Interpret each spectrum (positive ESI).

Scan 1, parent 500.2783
[359.258, 100%] [C23H35O3+]
[360.262, 31%]
[500.275, 20%] [C25H43NO7P+ precursor]
[105.071, 6%] [C8H9+]
[361.269, 6%]
[131.086, 6%] [C10H11+]
[216.060, 5%]
[337.107, 5%]
[145.104, 5%]
[328.260, 5%]
[334.096, 4%]
[107.085, 4%] [C8H11+]
[149.064, 4%]
[171.118, 3%]
[133.100, 3%]
[159.123, 3%]
[119.086, 3%]
[109.101, 3%]
Which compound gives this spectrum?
Level 3: LPE 20:5 | C25H42NO7P | [M+H]+. The chain is known only by its carbons and double bonds. RT 6.9 min.

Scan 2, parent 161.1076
[144.081, 100%] [C10H10N+]
[143.071, 37%]
[115.052, 19%]
[145.081, 12%]
[103.055, 11%] [C8H7+]
[145.071, 8%]
[118.066, 8%] [C8H8N+]
[146.070, 7%]
[117.063, 6%]
[142.065, 6%]
[102.997, 6%]
[121.007, 6%]
[155.063, 6%]
[145.009, 5%]
Annotation?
Likely formula C10H12N2 ([M+H]+, ion C10H13N2+). Likely class: Indoles and derivatives. RT 1.8 min.
Chance of each structure for C10H12N2 [M+H]+: 0.40 Tryptamine, NCCc1c[nH]c2ccccc12; 0.60 not listed

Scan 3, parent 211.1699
[155.107, 100%] [C9H15O2+]
[211.171, 89%] [C13H23O2+ precursor]
[109.010, 54%]
[153.092, 36%] [C9H13O2+]
[209.156, 36%]
[138.067, 32%]
[135.079, 21%]
[165.164, 15%] [C12H21+]
[154.094, 14%]
[124.051, 13%]
[209.187, 12%]
[91.054, 12%] [C7H7+]
[175.149, 12%] [C13H19+]
[141.128, 11%] [C9H17O+]
[153.127, 11%] [C10H17O+]
[139.111, 11%] [C9H15O+]
[127.072, 11%]
[156.109, 11%]
What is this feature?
Composition C13H23O2+; not identified further. RT 7.3 min.
Chance of each structure for C13H22O2 [M+H]+: 0.07 Citral propylene glycol acetal, CC(C)=CCCC(C)=CC1OCC(C)O1; 0.93 not listed

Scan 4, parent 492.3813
[492.382, 100%] [C26H55NO5P+ precursor]
[168.079, 53%] [C5H15NO3P+]
[150.068, 33%]
[151.070, 5%]
[474.370, 5%] [C26H53NO4P+]
[169.080, 5%]
[209.190, 4%] [C14H25O+]
[184.076, 3%]
[389.242, 3%]
[109.002, 2%]
[281.174, 2%]
[386.739, 2%]
[475.376, 2%]
[107.145, 2%]
[281.240, 2%]
[284.217, 2%]
[204.021, 2%]
[396.258, 2%]
Best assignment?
Composition C26H55NO5P+; not identified further. RT 8.0 min.

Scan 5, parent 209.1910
[209.191, 100%] [C14H25O+ precursor]
[111.081, 11%] [C7H11O+]
[207.175, 6%]
[97.066, 3%] [C6H9O+]
[139.113, 3%] [C9H15O+]
[153.128, 3%] [C10H17O+]
[135.116, 2%] [C10H15+]
[107.085, 2%] [C8H11+]
[95.085, 2%] [C7H11+]
[121.102, 2%] [C9H13+]
[151.108, 2%]
[109.065, 2%] [C7H9O+]
[185.051, 2%]
[113.099, 1%]
[93.069, 1%] [C7H9+]
[111.040, 1%]
[191.181, 1%] [C14H23+]
[98.067, 1%]
Annotation?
Composition C14H25O+; not identified further. RT 7.9 min.

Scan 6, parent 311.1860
[237.113, 100%] [C13H17O4+]
[209.119, 70%] [C12H17O3+]
[255.123, 48%] [C13H19O5+]
[293.177, 30%] [C17H25O4+]
[311.186, 28%] [C17H27O5+ precursor]
[309.204, 20%]
[153.056, 19%] [C8H9O3+]
[181.125, 19%]
[111.042, 19%]
[292.260, 18%]
[191.107, 17%] [C12H15O2+]
[210.123, 17%]
[256.123, 15%]
[165.091, 13%] [C10H13O2+]
[271.127, 11%]
[149.095, 11%] [C10H13O+]
[309.130, 11%]
[113.058, 11%]
Identity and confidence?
Tentative composition C17H27O5+. RT 5.7 min.

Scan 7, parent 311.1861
[237.114, 100%] [C13H17O4+]
[209.118, 92%] [C12H17O3+]
[255.124, 68%] [C13H19O5+]
[311.186, 48%] [C17H27O5+ precursor]
[293.177, 26%] [C17H25O4+]
[153.056, 21%] [C8H9O3+]
[238.116, 18%]
[191.107, 18%] [C12H15O2+]
[111.044, 9%] [C6H7O2+]
[210.123, 9%]
[256.129, 8%]
[309.171, 8%]
[163.111, 6%] [C11H15O+]
[181.124, 6%] [C11H17O2+]
[135.045, 5%] [C8H7O2+]
[125.060, 4%] [C7H9O2+]
[192.114, 4%]
[163.037, 4%]
Which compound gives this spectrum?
Tentative composition C17H27O5+. RT 6.3 min.

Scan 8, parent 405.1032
[194.051, 100%] [C7H8N5S+]
[210.045, 49%] [C7H8N5OS+]
[405.104, 24%] [C14H17N10OS2+ precursor]
[148.062, 22%] [C6H6N5+]
[195.053, 10%]
[164.059, 9%]
[196.047, 8%]
[178.075, 6%]
[211.047, 4%]
[135.052, 4%]
[149.064, 3%]
[162.078, 2%]
[212.043, 2%]
[165.062, 2%]
[183.036, 2%]
[166.021, 2%]
[119.036, 1%]
[136.055, 1%]
Which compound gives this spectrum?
Likely formula C14H16N10OS2 ([M+H]+, ion C14H17N10OS2+). Likely class: Imidazopyrimidines. RT 3.3 min.
Chance of each structure for C14H16N10OS2 [M+H]+: 0.19 O=c1[nH]c2ncnc(NCCSSCCNc3ncnc4nc[nH]c34)c2[nH]1; 0.05 c1nc(NCCSOSCCNc2ncnc3nc[nH]c23)c2[nH]cnc2n1 (in silico); 0.76 not listed

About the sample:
Source: Tunicata
MS platform: Bruker Maxis qTOF
Preparation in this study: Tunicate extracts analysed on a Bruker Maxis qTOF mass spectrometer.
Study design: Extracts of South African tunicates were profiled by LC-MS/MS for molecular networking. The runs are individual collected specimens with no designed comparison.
Setting: South Africa marine collection
Method: Bruker Maxis qTOF
Material: tunicate extract
Data set: South African Tunicate Collection
